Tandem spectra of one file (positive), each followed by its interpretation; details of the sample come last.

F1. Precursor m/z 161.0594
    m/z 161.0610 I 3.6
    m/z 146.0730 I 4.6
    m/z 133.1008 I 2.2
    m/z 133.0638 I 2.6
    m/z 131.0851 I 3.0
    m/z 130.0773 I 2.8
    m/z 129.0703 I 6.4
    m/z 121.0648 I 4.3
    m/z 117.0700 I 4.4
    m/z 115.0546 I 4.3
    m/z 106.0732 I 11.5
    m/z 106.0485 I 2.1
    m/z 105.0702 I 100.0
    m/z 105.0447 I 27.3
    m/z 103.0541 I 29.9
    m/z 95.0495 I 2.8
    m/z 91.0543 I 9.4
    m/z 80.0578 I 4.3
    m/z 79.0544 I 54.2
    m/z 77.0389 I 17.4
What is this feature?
The ion is C10H9O2+. (p = 1.00). Eluted at 1113 s.
Peaks:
  77.0389 C6H5+ (loss of C4H4O2)
  79.0544 C6H7+ (loss of C4H2O2)
  91.0543 C7H7+ (loss of C3H2O2)
  103.0541 C8H7+ (loss of C2H2O2)
  105.0702 C8H9+ (loss of C2O2)
  115.0546 C9H7+ (loss of CH2O2)
  117.0700 C9H9+ (loss of CO2)
  161.0610 C10H9O2+ precursor

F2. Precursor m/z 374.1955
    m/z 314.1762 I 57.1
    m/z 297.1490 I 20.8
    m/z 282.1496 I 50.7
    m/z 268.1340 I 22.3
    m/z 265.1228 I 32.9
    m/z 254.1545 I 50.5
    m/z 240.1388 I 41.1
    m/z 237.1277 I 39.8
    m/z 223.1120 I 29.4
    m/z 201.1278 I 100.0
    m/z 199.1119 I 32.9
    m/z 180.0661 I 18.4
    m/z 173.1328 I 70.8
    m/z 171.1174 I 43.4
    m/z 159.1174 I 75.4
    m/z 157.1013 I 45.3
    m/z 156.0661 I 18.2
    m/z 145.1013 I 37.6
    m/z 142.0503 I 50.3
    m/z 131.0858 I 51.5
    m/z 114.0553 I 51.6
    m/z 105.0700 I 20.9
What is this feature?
The ion is C21H28NO5+. (p = 1.00). Eluted at 1106 s.
Peaks:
  105.0700 C8H9+
  114.0553 C5H8NO2+
  131.0858 C10H11+
  142.0503 C6H8NO3+
  145.1013 C11H13+
  156.0661 C7H10NO3+
  157.1013 C12H13+
  159.1174 C12H15+
  171.1174 C13H15+
  173.1328 C13H17+
  180.0661 C9H10NO3+
  199.1119 C14H15O+
  201.1278 C14H17O+
  223.1120 C16H15O+
  237.1277 C17H17O+
  240.1388 C16H18NO+
  254.1545 C17H20NO+
  265.1228 C18H17O2+
  268.1340 C17H18NO2+
  282.1496 C18H20NO2+ (loss of C3H8O3)
  297.1490 C19H21O3+ (loss of C2H7NO2)
  314.1762 C19H24NO3+ (loss of C2H4O2)

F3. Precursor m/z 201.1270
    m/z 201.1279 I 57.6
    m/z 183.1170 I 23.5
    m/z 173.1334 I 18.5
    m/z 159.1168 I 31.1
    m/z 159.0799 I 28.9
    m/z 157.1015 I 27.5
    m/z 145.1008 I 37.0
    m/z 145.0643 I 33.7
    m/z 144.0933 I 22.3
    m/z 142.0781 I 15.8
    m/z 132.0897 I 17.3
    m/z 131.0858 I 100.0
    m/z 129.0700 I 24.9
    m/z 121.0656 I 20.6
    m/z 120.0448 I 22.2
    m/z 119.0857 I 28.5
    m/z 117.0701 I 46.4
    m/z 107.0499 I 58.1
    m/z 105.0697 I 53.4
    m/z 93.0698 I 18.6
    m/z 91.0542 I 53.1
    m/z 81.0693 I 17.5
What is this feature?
The ion is C14H17O+. (p = 0.99) Co-elutes with F2, which gives this ion as a fragment: possibly formed in the source. Eluted at 1109 s.
Peaks:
  81.0693 C6H9+
  91.0542 C7H7+
  93.0698 C7H9+
  105.0697 C8H9+ (loss of C6H8O)
  107.0499 C7H7O+ (loss of C7H10)
  117.0701 C9H9+ (loss of C5H8O)
  119.0857 C9H11+ (loss of C5H6O)
  121.0656 C8H9O+ (loss of C6H8)
  129.0700 C10H9+ (loss of C4H8O)
  131.0858 C10H11+ (loss of C4H6O)
  142.0781 C11H10+•
  144.0933 C11H12+•
  145.0643 C10H9O+ (loss of C4H8)
  145.1008 C11H13+ (loss of C3H4O)
  157.1015 C12H13+ (loss of C2H4O)
  159.0799 C11H11O+ (loss of C3H6)
  159.1168 C12H15+ (loss of C2H2O)
  173.1334 C13H17+ (loss of CO)
  183.1170 C14H15+ (loss of H2O)
  201.1279 C14H17O+ precursor

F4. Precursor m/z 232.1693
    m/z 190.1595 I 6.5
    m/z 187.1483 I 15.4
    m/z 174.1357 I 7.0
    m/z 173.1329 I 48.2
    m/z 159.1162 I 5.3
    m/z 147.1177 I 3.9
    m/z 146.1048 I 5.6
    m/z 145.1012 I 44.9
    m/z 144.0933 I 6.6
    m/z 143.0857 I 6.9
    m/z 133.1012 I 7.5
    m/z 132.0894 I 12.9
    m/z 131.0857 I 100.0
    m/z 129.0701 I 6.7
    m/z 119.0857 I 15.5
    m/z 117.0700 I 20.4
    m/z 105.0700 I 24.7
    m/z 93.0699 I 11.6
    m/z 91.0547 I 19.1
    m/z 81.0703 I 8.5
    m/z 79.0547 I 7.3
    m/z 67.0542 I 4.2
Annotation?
The ion is C15H22NO+. (p = 0.99). Eluted at 1079 s.
Peaks:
  67.0542 C5H7+
  79.0547 C6H7+
  81.0703 C6H9+
  91.0547 C7H7+
  93.0699 C7H9+
  105.0700 C8H9+
  117.0700 C9H9+
  119.0857 C9H11+
  129.0701 C10H9+
  131.0857 C10H11+
  133.1012 C10H13+ (loss of C5H9NO)
  143.0857 C11H11+ (loss of C4H11NO)
  145.1012 C11H13+ (loss of C4H9NO)
  159.1162 C12H15+ (loss of C3H7NO)
  173.1329 C13H17+ (loss of C2H5NO)
  187.1483 C14H19+ (loss of CH3NO)
  190.1595 C13H20N+ (loss of C2H2O)

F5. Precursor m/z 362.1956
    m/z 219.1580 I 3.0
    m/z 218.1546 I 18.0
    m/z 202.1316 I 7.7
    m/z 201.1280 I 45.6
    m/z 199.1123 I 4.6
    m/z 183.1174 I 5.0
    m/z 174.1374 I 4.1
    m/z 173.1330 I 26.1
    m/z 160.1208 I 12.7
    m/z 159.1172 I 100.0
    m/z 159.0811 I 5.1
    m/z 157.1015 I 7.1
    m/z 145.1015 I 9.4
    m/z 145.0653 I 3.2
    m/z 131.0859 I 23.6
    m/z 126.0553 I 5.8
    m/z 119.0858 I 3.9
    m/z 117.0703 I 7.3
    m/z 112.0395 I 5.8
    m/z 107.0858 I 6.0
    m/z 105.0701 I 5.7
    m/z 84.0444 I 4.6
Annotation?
The ion is C20H28NO5+. (p = 0.99). Eluted at 1072 s.
Peaks:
  84.0444 C4H6NO+
  105.0701 C8H9+
  107.0858 C8H11+
  112.0395 C5H6NO2+
  117.0703 C9H9+
  126.0553 C6H8NO2+
  131.0859 C10H11+
  145.1015 C11H13+
  157.1015 C12H13+
  159.0811 C11H11O+
  159.1172 C12H15+
  173.1330 C13H17+
  183.1174 C14H15+
  199.1123 C14H15O+
  201.1280 C14H17O+
  218.1546 C14H20NO+

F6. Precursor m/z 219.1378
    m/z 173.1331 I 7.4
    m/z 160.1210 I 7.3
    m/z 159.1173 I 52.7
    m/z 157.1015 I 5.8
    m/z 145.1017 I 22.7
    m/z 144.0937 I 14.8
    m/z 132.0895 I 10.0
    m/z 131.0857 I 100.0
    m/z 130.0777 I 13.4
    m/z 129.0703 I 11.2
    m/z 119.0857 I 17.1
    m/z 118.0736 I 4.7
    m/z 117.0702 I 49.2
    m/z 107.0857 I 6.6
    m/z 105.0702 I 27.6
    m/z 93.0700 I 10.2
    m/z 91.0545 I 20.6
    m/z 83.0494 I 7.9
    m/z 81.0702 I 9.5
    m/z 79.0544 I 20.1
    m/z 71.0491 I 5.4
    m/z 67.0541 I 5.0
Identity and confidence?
The ion is C14H19O2+. (p = 1.00). Eluted at 1090 s.
Peaks:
  67.0541 C5H7+
  71.0491 C4H7O+
  79.0544 C6H7+
  81.0702 C6H9+
  83.0494 C5H7O+
  91.0545 C7H7+
  93.0700 C7H9+
  105.0702 C8H9+
  107.0857 C8H11+
  117.0702 C9H9+
  119.0857 C9H11+
  129.0703 C10H9+ (loss of C4H10O2)
  130.0777 C10H10+•
  131.0857 C10H11+ (loss of C4H8O2)
  144.0937 C11H12+•
  145.1017 C11H13+ (loss of C3H6O2)
  157.1015 C12H13+ (loss of C2H6O2)
  159.1173 C12H15+ (loss of C2H4O2)
  173.1331 C13H17+ (loss of CH2O2)

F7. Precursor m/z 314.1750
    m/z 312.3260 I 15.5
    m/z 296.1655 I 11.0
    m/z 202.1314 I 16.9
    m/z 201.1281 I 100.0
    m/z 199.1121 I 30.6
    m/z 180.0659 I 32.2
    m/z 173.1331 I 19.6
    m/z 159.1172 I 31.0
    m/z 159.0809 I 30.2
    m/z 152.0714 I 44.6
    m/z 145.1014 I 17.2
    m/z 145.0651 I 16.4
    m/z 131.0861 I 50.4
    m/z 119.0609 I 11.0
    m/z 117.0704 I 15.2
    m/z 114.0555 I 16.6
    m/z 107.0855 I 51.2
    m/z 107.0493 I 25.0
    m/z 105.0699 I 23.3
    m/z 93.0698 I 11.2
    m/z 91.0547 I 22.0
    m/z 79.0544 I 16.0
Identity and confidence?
The ion is C19H24NO3+. (p = 0.99). Eluted at 1066 s.
Peaks:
  79.0544 C6H7+
  91.0547 C7H7+
  93.0698 C7H9+
  105.0699 C8H9+
  107.0493 C7H7O+
  107.0855 C8H11+
  114.0555 C5H8NO2+
  117.0704 C9H9+
  131.0861 C10H11+
  145.0651 C10H9O+
  145.1014 C11H13+
  152.0714 C8H10NO2+
  159.0809 C11H11O+
  159.1172 C12H15+
  173.1331 C13H17+
  180.0659 C9H10NO3+
  199.1121 C14H15O+
  201.1281 C14H17O+
  296.1655 C19H22NO2+ (loss of H2O)

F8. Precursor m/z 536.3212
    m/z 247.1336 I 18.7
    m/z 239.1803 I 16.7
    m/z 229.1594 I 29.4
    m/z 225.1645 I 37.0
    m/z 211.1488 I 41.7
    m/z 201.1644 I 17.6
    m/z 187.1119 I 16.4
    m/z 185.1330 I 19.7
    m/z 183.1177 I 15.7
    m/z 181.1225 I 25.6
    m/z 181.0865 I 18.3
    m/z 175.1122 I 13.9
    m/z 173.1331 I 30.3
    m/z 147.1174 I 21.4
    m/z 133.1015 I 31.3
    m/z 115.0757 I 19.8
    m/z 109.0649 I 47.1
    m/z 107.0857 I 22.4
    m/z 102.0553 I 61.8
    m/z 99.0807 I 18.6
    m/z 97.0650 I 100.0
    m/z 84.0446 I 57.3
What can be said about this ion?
The ion is C29H46NO8+. (p = 0.99). Eluted at 1121 s.
Peaks:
  84.0446 C4H6NO+
  97.0650 C6H9O+
  99.0807 C6H11O+
  102.0553 C4H8NO2+
  107.0857 C8H11+
  109.0649 C7H9O+
  115.0757 C6H11O2+
  133.1015 C10H13+
  147.1174 C11H15+
  173.1331 C13H17+
  175.1122 C12H15O+
  181.0865 C10H13O3+
  181.1225 C11H17O2+
  183.1177 C14H15+
  185.1330 C14H17+
  187.1119 C13H15O+
  201.1644 C15H21+
  211.1488 C16H19+
  225.1645 C17H21+
  229.1594 C16H21O+
  239.1803 C18H23+
  247.1336 C15H19O3+

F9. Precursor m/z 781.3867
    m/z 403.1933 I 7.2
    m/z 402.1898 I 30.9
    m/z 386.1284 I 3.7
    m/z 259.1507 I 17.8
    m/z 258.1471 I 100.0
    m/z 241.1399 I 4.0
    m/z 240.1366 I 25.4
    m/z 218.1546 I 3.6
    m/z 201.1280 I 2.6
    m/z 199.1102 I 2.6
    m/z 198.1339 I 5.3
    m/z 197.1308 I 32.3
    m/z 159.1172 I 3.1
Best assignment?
Not annotated. Eluted at 1071 s.

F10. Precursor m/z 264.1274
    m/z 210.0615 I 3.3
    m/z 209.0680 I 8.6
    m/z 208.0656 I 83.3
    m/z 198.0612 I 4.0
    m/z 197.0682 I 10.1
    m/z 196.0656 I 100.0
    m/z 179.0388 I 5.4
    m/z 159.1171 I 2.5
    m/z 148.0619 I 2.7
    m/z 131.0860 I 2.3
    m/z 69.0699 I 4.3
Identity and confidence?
Ion C12H18N5S+, likely [M+H]+ of C12H17N5S; structure open. Likely class: Imidazopyrimidines. (p = 0.98). Eluted at 1092 s.
Peaks:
  69.0699 C5H9+
  179.0388 C7H7N4S+ (loss of C5H11N)
  196.0656 C7H10N5S+ (loss of C5H8)
  208.0656 C8H10N5S+ (loss of C4H8)
Structure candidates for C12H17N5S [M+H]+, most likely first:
  CSc1nc(NCC=C(C)C)c2ncn(C)c2n1, p=0.50
  CSc1nc(NCC=C(C)C)c2c(ncn2C)n1, p=0.09
  CSc1nc(NCC=C(C)C)c2n[nH]c(C)c2n1, p=0.03
  not listed, p=0.38

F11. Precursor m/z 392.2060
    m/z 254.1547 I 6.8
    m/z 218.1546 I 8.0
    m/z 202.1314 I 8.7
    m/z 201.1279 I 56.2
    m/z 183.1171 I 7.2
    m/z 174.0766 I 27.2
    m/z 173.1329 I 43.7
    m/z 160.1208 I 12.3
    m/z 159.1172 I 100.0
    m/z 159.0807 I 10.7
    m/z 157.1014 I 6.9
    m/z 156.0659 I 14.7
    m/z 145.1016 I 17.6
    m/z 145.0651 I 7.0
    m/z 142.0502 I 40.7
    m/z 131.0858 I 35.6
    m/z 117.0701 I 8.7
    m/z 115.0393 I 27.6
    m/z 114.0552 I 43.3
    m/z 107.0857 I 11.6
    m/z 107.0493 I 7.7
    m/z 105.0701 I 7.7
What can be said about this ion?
The ion is C21H30NO6+. (p = 0.99). Eluted at 1109 s.
Peaks:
  105.0701 C8H9+
  107.0493 C7H7O+
  107.0857 C8H11+
  114.0552 C5H8NO2+
  115.0393 C5H7O3+
  117.0701 C9H9+
  131.0858 C10H11+
  142.0502 C6H8NO3+
  145.0651 C10H9O+
  145.1016 C11H13+
  156.0659 C7H10NO3+
  157.1014 C12H13+
  159.0807 C11H11O+
  159.1172 C12H15+
  173.1329 C13H17+
  174.0766 C7H12NO4+
  183.1171 C14H15+
  201.1279 C14H17O+
  218.1546 C14H20NO+
  254.1547 C17H20NO+

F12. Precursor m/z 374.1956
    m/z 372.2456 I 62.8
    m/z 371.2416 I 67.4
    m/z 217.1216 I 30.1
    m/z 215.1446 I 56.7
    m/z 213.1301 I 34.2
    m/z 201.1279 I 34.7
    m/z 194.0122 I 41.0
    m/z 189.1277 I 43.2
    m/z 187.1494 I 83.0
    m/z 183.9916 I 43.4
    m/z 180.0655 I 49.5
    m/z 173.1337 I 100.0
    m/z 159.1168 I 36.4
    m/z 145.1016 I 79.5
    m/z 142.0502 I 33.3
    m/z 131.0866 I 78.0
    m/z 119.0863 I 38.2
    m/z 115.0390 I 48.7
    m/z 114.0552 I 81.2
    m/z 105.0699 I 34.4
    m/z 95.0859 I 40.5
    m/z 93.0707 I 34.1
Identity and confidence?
The ion is C21H28NO5+. (p = 0.95). Eluted at 1065 s.
Peaks:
  93.0707 C7H9+
  95.0859 C7H11+
  105.0699 C8H9+
  114.0552 C5H8NO2+
  115.0390 C5H7O3+
  119.0863 C9H11+
  131.0866 C10H11+
  142.0502 C6H8NO3+
  145.1016 C11H13+
  159.1168 C12H15+
  173.1337 C13H17+
  180.0655 C9H10NO3+
  187.1494 C14H19+
  189.1277 C13H17O+
  201.1279 C14H17O+

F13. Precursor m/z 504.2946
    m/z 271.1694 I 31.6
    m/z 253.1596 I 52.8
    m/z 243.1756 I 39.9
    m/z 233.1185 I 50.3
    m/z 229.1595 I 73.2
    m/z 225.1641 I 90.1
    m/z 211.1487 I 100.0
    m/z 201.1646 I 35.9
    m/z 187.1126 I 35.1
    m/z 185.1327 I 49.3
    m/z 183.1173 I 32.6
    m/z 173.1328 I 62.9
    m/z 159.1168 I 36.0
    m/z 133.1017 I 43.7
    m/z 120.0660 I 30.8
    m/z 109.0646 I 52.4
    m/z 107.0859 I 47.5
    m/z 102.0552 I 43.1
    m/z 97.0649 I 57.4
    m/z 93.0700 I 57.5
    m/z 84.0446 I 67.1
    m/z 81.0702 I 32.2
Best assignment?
The ion is C28H42NO7+. (p = 0.97). Eluted at 1111 s.
Peaks:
  81.0702 C6H9+
  84.0446 C4H6NO+
  93.0700 C7H9+
  97.0649 C6H9O+
  102.0552 C4H8NO2+
  107.0859 C8H11+
  109.0646 C7H9O+
  120.0660 C4H10NO3+
  133.1017 C10H13+
  159.1168 C12H15+
  173.1328 C13H17+
  183.1173 C14H15+
  185.1327 C14H17+
  187.1126 C13H15O+
  201.1646 C15H21+
  211.1487 C16H19+
  225.1641 C17H21+
  229.1595 C16H21O+
  233.1185 C14H17O3+
  243.1756 C17H23O+
  253.1596 C18H21O+
  271.1694 C18H23O2+

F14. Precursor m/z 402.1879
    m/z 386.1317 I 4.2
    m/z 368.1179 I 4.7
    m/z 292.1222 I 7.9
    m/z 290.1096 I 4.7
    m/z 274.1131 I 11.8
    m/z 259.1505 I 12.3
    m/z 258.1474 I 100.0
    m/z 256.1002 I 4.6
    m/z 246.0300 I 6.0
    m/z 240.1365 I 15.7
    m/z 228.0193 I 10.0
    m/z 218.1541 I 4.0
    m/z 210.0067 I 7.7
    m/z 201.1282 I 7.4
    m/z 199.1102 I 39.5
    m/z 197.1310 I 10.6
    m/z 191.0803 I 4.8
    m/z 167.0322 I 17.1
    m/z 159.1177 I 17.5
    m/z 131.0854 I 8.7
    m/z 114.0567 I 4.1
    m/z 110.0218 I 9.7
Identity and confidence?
Ion C20H29NNaO6+, likely [M+Na]+ of C20H29NO6; structure open. (p = 0.97). Eluted at 1093 s.
Peaks:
  110.0218 C3H5NNaO2+
  131.0854 C10H11+
  159.1177 C12H15+
  167.0322 C6H8NaO4+
  199.1102 C12H16NaO+
  201.1282 C14H17O+
  218.1541 C14H20NO+
  240.1365 C14H19NNaO+
  258.1474 C14H21NNaO2+

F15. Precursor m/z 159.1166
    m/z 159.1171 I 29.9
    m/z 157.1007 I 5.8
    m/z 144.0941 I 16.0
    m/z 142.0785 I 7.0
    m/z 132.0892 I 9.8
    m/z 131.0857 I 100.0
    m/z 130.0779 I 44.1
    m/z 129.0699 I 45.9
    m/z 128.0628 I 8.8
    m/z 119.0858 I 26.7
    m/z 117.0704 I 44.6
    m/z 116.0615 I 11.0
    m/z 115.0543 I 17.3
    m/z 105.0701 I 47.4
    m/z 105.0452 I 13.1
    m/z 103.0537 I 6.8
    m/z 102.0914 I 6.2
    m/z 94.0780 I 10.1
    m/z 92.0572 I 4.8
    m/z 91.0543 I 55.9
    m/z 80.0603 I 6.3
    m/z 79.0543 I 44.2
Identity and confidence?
The ion is C12H15+. (p = 0.99) Possibly an in-source product of F14. Eluted at 1092 s.
Peaks:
  79.0543 C6H7+ (loss of C6H8)
  91.0543 C7H7+ (loss of C5H8)
  103.0537 C8H7+ (loss of C4H8)
  105.0701 C8H9+ (loss of C4H6)
  115.0543 C9H7+ (loss of C3H8)
  116.0615 C9H8+•
  117.0704 C9H9+ (loss of C3H6)
  119.0858 C9H11+ (loss of C3H4)
  129.0699 C10H9+ (loss of C2H6)
  130.0779 C10H10+•
  131.0857 C10H11+ (loss of C2H4)
  144.0941 C11H12+•
  159.1171 C12H15+ precursor

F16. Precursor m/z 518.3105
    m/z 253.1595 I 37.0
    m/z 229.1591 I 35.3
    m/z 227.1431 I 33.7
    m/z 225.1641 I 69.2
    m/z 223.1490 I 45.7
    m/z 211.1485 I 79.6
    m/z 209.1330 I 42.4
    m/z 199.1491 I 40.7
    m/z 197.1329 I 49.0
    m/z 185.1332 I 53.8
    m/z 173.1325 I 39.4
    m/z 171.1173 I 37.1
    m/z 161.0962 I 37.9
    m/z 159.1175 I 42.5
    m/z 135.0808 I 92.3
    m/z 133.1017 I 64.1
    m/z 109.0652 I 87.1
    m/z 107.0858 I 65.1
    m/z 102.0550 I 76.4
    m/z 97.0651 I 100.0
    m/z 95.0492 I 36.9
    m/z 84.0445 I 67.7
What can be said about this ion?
Ion C29H44NO7+, likely [M+H]+ of C29H43NO7; structure open. (p = 0.76). Eluted at 1122 s.
Peaks:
  84.0445 C4H6NO+
  95.0492 C6H7O+
  97.0651 C6H9O+
  102.0550 C4H8NO2+
  107.0858 C8H11+
  109.0652 C7H9O+
  133.1017 C10H13+
  135.0808 C9H11O+
  159.1175 C12H15+
  161.0962 C11H13O+
  171.1173 C13H15+
  173.1325 C13H17+
  185.1332 C14H17+
  197.1329 C15H17+
  199.1491 C15H19+
  209.1330 C16H17+
  211.1485 C16H19+
  223.1490 C17H19+
  225.1641 C17H21+
  227.1431 C16H19O+
  229.1591 C16H21O+
  253.1595 C18H21O+

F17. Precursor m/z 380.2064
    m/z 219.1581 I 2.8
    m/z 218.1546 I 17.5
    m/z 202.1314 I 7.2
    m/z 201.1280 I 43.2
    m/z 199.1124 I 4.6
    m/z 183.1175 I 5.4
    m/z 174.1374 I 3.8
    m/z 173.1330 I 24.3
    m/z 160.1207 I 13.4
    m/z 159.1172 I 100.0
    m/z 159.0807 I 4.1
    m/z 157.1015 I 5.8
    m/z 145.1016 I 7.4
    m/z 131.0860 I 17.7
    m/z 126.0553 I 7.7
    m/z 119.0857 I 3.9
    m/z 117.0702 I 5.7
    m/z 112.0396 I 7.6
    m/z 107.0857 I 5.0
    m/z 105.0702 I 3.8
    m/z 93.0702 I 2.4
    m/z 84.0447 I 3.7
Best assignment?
The ion is C20H30NO6+. (p = 0.97). Eluted at 1099 s.
Peaks:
  107.0857 C8H11+
  112.0396 C5H6NO2+
  117.0702 C9H9+
  126.0553 C6H8NO2+
  131.0860 C10H11+
  145.1016 C11H13+
  157.1015 C12H13+
  159.0807 C11H11O+
  159.1172 C12H15+
  173.1330 C13H17+
  183.1175 C14H15+
  199.1124 C14H15O+
  201.1280 C14H17O+
  218.1546 C14H20NO+

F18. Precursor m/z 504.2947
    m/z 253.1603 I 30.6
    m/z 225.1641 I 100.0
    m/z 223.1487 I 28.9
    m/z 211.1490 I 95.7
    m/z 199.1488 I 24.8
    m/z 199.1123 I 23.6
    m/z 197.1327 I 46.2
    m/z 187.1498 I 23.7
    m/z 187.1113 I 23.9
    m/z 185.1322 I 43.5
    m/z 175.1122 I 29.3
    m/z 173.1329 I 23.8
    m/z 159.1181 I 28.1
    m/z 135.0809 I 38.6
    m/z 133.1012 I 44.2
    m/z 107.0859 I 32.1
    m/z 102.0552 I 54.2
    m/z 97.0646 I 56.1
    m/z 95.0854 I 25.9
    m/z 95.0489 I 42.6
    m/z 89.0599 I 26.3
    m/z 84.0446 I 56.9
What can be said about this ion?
The ion is C28H42NO7+. (p = 0.97). Eluted at 1088 s.
Peaks:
  84.0446 C4H6NO+
  95.0489 C6H7O+
  95.0854 C7H11+
  97.0646 C6H9O+
  102.0552 C4H8NO2+
  107.0859 C8H11+
  133.1012 C10H13+
  135.0809 C9H11O+
  173.1329 C13H17+
  175.1122 C12H15O+
  185.1322 C14H17+
  187.1113 C13H15O+
  197.1327 C15H17+
  199.1123 C14H15O+
  199.1488 C15H19+
  211.1490 C16H19+
  223.1487 C17H19+
  225.1641 C17H21+

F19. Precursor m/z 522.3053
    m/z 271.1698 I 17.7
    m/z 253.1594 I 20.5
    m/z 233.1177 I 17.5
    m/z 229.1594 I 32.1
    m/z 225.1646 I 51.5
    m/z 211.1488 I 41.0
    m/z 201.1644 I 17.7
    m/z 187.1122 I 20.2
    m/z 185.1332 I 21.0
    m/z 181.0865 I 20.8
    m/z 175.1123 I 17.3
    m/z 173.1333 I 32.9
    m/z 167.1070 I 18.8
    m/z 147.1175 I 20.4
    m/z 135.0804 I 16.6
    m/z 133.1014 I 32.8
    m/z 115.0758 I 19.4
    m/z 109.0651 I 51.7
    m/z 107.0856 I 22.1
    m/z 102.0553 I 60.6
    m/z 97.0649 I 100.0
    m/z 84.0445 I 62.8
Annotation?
The ion is C28H44NO8+. (p = 1.00). Eluted at 1082 s.
Peaks:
  84.0445 C4H6NO+
  97.0649 C6H9O+
  102.0553 C4H8NO2+
  107.0856 C8H11+
  109.0651 C7H9O+
  115.0758 C6H11O2+
  133.1014 C10H13+
  135.0804 C9H11O+
  147.1175 C11H15+
  167.1070 C10H15O2+
  173.1333 C13H17+
  175.1123 C12H15O+
  181.0865 C10H13O3+
  185.1332 C14H17+
  187.1122 C13H15O+
  201.1644 C15H21+
  211.1488 C16H19+
  225.1646 C17H21+
  229.1594 C16H21O+
  233.1177 C14H17O3+
  253.1594 C18H21O+
  271.1698 C18H23O2+

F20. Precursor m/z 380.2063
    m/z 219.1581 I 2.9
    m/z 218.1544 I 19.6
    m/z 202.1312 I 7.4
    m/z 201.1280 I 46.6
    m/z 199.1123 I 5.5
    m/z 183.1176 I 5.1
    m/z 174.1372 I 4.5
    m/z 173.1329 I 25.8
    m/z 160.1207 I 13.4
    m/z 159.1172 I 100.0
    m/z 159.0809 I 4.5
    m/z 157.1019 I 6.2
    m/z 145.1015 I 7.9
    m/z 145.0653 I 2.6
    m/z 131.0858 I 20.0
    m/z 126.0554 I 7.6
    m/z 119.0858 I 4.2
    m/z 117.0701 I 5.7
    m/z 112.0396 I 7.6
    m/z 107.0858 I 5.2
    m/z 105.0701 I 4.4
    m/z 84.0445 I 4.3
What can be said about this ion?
The ion is C20H30NO6+. (p = 0.97). Eluted at 1075 s.
Peaks:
  84.0445 C4H6NO+
  105.0701 C8H9+
  107.0858 C8H11+
  112.0396 C5H6NO2+
  117.0701 C9H9+
  119.0858 C9H11+
  126.0554 C6H8NO2+
  131.0858 C10H11+
  145.1015 C11H13+
  157.1019 C12H13+
  159.0809 C11H11O+
  159.1172 C12H15+
  173.1329 C13H17+
  183.1176 C14H15+
  199.1123 C14H15O+
  201.1280 C14H17O+
  218.1544 C14H20NO+

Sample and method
Species: Streptomyces
Acquired on: maXis
Preparation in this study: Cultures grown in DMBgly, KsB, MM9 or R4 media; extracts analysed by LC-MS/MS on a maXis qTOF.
Medium: R4
Strain: DH12
Data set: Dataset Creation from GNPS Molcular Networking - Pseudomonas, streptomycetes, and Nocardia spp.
